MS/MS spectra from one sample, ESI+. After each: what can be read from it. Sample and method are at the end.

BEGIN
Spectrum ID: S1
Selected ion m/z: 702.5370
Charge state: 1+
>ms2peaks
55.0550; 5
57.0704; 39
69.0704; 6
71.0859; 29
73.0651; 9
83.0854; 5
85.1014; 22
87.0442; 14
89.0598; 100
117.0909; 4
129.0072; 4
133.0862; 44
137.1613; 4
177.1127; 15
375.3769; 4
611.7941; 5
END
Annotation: Ion C35H76NO12+, likely [M+NH4]+ of C35H72O12; structure open. Likely class: Organooxygen compounds. Confidence 0.95. RT = 345 s.
Structure candidates for C35H72O12 [M+NH4]+, most likely first: CCCCCCCCCCCCCOCCOCCOCCOCCOCCOCCOCCOCCOCCOCCOCCO: 0.30 | CC(C)CCCCCCCCCCOCCOCCOCCOCCOCCOCCOCCOCCOCCOCCOCCO: 0.08 | other: 0.62

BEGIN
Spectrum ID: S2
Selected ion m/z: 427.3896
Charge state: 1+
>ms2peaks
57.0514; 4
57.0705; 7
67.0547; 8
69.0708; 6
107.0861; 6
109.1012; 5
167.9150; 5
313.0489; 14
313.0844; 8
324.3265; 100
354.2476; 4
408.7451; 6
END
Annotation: Ion C25H51N2O3+, likely [M+H]+ of C25H50N2O3; structure open. Confidence 0.93. RT = 351 s.
Structure candidates for C25H50N2O3 [M+H]+, most likely first: carboxymethyl-dimethyl-[3-(octadecanoylamino)propyl]azanium, CCCCCCCCCCCCCCCCCC(=O)NCCC[N+](C)(C)CC(=O)[O-]: 0.44 | other: 0.56

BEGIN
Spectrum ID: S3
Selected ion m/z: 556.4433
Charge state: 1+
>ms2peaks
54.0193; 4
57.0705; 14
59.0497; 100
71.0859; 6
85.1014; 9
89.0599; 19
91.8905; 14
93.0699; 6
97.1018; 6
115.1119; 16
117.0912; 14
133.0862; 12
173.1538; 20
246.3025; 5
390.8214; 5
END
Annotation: Ion C28H62NO9+, likely [M+NH4]+ of C28H58O9; structure open. Confidence 0.95. RT = 329 s.
Structure candidates for C28H58O9 [M+NH4]+, most likely first: CCCCOCC(C)OCC(C)OCC(C)OCC(C)OCC(C)OCC(C)OCC(C)OCC(C)O: 0.49 | CCCCOC(C)COC(C)COC(C)COC(C)COC(C)COC(C)COC(C)COC(C)CO: 0.08 | other: 0.43

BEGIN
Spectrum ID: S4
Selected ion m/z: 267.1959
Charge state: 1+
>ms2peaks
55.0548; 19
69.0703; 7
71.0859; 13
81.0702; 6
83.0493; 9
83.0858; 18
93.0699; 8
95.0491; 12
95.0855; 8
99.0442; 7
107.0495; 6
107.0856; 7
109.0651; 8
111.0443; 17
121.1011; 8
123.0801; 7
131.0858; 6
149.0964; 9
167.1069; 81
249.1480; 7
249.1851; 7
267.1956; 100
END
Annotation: Composition C16H27O3+; not identified further. Confidence 1.00. RT = 323 s

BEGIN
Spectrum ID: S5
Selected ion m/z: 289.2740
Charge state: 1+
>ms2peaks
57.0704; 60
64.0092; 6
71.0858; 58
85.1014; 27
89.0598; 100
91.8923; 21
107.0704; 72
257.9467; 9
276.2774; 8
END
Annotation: Ion C17H37O3+, likely [M+H]+ of C17H36O3; structure open. Likely class: Organooxygen compounds. Confidence 0.98. RT = 378 s.
Structure candidates for C17H36O3 [M+H]+, most likely first: 2-(2-tridecoxyethoxy)ethanol, CCCCCCCCCCCCCOCCOCCO: 0.27 | other: 0.73

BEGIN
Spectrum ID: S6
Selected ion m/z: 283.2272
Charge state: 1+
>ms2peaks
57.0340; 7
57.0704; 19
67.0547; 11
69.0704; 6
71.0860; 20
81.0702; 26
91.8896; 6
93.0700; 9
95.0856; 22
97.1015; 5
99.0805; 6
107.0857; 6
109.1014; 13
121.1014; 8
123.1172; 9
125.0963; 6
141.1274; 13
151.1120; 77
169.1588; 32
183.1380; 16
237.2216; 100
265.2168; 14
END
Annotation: Composition C17H31O3+; not identified further. Confidence 0.99. RT = 330 s

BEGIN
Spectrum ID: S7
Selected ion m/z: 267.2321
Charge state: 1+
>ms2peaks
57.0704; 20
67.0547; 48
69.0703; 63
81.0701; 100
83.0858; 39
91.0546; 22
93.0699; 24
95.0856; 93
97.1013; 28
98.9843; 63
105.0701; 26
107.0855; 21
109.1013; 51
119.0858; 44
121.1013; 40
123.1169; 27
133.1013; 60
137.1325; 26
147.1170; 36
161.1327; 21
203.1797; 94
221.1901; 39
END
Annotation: Composition C17H31O2+; not identified further. Confidence 1.00. RT = 315 s

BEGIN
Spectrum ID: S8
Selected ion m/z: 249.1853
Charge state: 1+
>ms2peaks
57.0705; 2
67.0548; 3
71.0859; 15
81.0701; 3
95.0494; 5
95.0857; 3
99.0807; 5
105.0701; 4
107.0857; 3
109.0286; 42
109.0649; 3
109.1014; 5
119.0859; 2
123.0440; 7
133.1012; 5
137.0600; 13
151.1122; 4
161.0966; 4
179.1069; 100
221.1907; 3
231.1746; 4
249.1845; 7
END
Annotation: Composition C16H25O2+; not identified further. Confidence 0.99. RT = 323 s.
Structure candidates for C16H24O2 [M+H]+, most likely first: 2,5-bis(2-methylbutan-2-yl)cyclohexa-2,5-diene-1,4-dione, CCC(C)(C)C1=CC(=O)C(C(C)(C)CC)=CC1=O: 0.26 | 11-hydroxyhexadeca-7,9-diyn-6-one, CCCCCC(=O)C#CC#CC(O)CCCCC: 0.12 | other: 0.62

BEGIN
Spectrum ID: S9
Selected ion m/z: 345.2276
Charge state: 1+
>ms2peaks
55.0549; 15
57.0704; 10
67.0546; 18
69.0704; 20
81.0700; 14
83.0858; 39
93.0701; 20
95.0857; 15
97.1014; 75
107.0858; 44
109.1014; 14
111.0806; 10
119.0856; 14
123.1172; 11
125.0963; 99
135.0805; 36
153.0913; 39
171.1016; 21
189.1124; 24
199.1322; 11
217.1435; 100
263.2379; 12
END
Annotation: Ion C18H33O6+, likely [M+H]+ of C18H32O6; structure open. Likely class: Fatty Acyls. Confidence 0.96. RT = 325 s

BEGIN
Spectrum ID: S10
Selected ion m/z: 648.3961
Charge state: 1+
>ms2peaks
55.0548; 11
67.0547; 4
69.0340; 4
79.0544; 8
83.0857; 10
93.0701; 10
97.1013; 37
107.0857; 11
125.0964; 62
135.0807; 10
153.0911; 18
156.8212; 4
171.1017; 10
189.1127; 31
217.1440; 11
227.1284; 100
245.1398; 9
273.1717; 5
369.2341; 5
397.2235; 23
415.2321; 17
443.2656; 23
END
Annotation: Ion C32H58NO12+, likely [M+NH4]+ of C32H54O12; structure open. Confidence 0.90. RT = 323 s

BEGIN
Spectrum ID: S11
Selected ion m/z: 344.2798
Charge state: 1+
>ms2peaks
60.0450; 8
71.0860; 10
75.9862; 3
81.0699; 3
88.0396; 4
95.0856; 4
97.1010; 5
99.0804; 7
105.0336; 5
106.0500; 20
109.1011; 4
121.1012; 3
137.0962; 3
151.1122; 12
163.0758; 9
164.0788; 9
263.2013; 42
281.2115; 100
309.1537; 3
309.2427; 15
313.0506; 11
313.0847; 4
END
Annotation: Ion C19H38NO4+, likely [M+NH4]+ of C19H34O4; structure open. Confidence 0.88. RT = 346 s

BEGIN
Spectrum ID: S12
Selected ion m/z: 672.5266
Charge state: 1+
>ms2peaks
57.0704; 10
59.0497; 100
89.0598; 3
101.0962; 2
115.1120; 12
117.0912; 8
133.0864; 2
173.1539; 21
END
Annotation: Ion C34H74NO11+, likely [M+NH4]+ of C34H70O11; structure open. Likely class: Organooxygen compounds. Confidence 0.99. RT = 358 s.
Structure candidates for C34H70O11 [M+NH4]+, most likely first: CCCCOC(C)COC(C)COC(C)COC(C)COC(C)COC(C)COC(C)COC(C)COC(C)COC(C)CO: 0.20 | CCCCOCC(C)OCC(C)OCC(C)OCC(C)OCC(C)OCC(C)OCC(C)OCC(C)OCC(C)OCC(C)O (in silico): 0.18 | other: 0.62

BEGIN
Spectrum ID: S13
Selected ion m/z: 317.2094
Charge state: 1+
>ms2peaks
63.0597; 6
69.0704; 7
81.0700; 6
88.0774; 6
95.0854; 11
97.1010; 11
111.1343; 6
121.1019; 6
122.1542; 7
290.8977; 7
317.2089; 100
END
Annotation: Composition C18H30NaO3+; not identified further. This ion alone may not settle the call. Confidence 0.98. RT = 327 s

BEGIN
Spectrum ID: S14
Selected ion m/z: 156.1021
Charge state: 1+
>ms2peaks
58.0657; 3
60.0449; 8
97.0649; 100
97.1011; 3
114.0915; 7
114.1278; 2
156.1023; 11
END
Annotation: Composition C8H14NO2+; not identified further. Confidence 1.00. RT = 613 s

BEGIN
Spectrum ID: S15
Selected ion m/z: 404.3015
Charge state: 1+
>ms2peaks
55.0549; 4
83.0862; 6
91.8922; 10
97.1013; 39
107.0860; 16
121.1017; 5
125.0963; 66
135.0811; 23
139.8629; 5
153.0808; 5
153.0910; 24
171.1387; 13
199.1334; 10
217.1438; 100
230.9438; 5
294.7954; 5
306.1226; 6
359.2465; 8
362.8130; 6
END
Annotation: Ion C21H42NO6+, likely [M+NH4]+ of C21H38O6; structure open. Likely class: Fatty Acyls. Confidence 0.96. RT = 368 s.
Structure candidates for C21H38O6 [M+NH4]+, most likely first: CCOC(=O)CCCCCCCOC(=O)CCCCCCCC(=O)OCC (in silico): 0.12 | CCOC(=O)CCCCCCCC(=O)OCCCCCCCCCC(=O)O (in silico): 0.07 | other: 0.81

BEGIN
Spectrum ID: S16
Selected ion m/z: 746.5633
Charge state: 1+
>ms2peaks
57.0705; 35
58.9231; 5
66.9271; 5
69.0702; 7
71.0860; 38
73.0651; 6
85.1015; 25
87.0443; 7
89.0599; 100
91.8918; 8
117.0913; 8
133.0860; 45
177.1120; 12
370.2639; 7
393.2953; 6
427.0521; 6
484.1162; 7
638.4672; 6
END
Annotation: Ion C37H80NO13+, likely [M+NH4]+ of C37H76O13; structure open. Confidence 0.96. RT = 343 s.
Structure candidates for C37H76O13 [M+NH4]+, most likely first: CCCCCCCCCCCCCOCCOCCOCCOCCOCCOCCOCCOCCOCCOCCOCCOCCO: 0.30 | CC(C)CCCCCCCCCCOCCOCCOCCOCCOCCOCCOCCOCCOCCOCCOCCOCCO: 0.06 | other: 0.64

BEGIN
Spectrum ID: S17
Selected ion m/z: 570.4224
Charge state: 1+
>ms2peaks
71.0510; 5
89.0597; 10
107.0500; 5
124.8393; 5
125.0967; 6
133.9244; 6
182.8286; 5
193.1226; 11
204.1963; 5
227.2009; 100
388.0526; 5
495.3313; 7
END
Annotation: Ion C28H60NO10+, likely [M+NH4]+ of C28H56O10; structure open. Likely class: Fatty Acyls. Confidence 0.95. RT = 336 s.
Structure candidates for C28H56O10 [M+NH4]+, most likely first: CCCCCCCCCCCC(=O)OCCOCCOCCOCCOCCOCCOCCOCCO: 0.51 | other: 0.49

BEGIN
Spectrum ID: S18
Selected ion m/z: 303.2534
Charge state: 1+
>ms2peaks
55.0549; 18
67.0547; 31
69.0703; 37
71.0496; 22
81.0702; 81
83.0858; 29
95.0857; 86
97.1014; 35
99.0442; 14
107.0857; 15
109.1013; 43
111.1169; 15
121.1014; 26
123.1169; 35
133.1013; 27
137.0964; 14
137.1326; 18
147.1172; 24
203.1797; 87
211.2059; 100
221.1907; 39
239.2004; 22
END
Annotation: Ion C17H35O4+, likely [M+H]+ of C17H34O4; structure open. Confidence 0.98. RT = 316 s

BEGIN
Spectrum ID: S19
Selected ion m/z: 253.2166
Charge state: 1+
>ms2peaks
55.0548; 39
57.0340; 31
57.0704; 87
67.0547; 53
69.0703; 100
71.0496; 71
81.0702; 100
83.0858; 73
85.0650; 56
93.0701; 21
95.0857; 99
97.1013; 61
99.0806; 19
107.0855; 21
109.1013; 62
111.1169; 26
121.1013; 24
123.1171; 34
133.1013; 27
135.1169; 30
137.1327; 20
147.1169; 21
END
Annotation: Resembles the [M+H]+ spectrum of FA 18:1 (m/z 283.2632); the precursor differs by -C2H6. So [M+H]+ of C16H28O2. The formula is firmer than the structure. RT = 321 s

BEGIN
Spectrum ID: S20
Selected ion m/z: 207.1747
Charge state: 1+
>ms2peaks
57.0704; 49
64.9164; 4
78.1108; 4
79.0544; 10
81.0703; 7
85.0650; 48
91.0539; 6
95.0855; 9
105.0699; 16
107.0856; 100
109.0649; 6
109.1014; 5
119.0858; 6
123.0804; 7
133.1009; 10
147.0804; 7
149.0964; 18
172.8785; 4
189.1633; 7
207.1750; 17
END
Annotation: Composition C14H23O+; not identified further. Confidence 1.00. RT = 326 s

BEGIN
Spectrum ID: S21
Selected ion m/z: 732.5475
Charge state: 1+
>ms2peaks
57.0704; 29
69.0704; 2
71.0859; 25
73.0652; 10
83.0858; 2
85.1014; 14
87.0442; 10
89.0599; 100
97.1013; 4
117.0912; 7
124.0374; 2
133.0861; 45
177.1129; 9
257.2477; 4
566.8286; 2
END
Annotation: Ion C36H78NO13+, likely [M+NH4]+ of C36H74O13; structure open. Likely class: Organooxygen compounds. Confidence 0.91. RT = 345 s.
Structure candidates for C36H74O13 [M+NH4]+, most likely first: CCCCCCCCCCCCOCCOCCOCCOCCOCCOCCOCCOCCOCCOCCOCCOCCO: 0.46 | other: 0.54

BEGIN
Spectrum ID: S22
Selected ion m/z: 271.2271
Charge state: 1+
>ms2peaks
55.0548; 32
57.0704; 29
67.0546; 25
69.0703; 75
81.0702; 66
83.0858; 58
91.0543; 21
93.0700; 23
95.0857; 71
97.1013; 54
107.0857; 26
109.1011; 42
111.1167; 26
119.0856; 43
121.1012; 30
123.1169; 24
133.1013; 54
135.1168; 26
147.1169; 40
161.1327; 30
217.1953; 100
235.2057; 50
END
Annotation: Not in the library, but it fragments like Nephrosteranic acid (CCCCCCCCCCCC1OC(=O)C(C)C1C(=O)O) offset by -27.9949 = -CO. So [M+H]+ of C16H30O3. The link is tentative. RT = 315 s

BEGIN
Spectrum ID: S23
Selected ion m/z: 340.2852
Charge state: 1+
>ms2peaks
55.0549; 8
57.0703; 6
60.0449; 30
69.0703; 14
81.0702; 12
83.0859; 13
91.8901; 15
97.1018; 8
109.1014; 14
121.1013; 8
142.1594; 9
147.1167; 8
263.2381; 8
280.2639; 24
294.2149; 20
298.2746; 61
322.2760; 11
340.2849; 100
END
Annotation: Composition C20H38NO3+; not identified further. Confidence 1.00. RT = 363 s

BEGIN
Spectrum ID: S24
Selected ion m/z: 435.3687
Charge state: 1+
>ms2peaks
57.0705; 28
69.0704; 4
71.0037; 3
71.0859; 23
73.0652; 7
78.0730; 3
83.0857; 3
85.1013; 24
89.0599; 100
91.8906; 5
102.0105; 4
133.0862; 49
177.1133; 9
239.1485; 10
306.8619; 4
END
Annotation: Ion C24H51O6+, likely [M+H]+ of C24H50O6; structure open. Likely class: Organooxygen compounds. Confidence 0.98. RT = 391 s.
Structure candidates for C24H50O6 [M+H]+, most likely first: CCCCCCCCCCCCCCOCCOCCOCCOCCOCCO: 0.53 | other: 0.47

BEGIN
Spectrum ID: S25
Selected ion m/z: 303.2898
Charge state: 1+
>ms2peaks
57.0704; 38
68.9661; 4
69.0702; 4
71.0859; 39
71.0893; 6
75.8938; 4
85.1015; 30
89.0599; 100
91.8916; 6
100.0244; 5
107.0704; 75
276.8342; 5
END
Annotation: Ion C18H39O3+, likely [M+H]+ of C18H38O3; structure open. Confidence 0.99. RT = 397 s.
Structure candidates for C18H38O3 [M+H]+, most likely first: 2-(2-tetradecoxyethoxy)ethanol, CCCCCCCCCCCCCCOCCOCCO: 0.51 | other: 0.49

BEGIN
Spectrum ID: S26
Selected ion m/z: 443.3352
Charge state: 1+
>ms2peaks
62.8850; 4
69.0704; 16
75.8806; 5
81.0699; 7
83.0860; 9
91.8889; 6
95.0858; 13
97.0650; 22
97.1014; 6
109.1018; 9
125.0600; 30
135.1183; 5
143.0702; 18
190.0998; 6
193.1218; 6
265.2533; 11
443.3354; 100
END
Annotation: Ion C23H48NaO6+, likely [M+Na]+ of C23H48O6; structure open. Likely class: Organooxygen compounds. This ion alone may not settle the call. Confidence 0.92. RT = 350 s

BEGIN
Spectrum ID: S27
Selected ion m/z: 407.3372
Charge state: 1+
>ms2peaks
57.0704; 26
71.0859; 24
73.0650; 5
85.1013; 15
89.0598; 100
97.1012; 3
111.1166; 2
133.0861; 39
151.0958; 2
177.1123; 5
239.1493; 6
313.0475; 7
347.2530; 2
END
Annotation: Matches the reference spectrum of Laureth-5. Formula C22H46O6, ion [M+H]+, structure C(CCCCCC)CCCCCOCCOCCOCCOCCOCCO. Branching and double-bond position are not determined by this spectrum. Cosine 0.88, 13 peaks. RT = 354 s

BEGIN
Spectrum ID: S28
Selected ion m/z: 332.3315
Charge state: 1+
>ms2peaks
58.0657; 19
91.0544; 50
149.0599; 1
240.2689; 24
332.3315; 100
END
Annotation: Composition C23H42N+; not identified further. Likely class: Benzene and substituted derivatives. Confidence 1.00. RT = 351 s

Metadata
Organism or sample type: Homo sapiens
Mass spectrometer: Q Exactive
Sample metadata: material: skin swab
Data set: Pharm vs Control Skin study
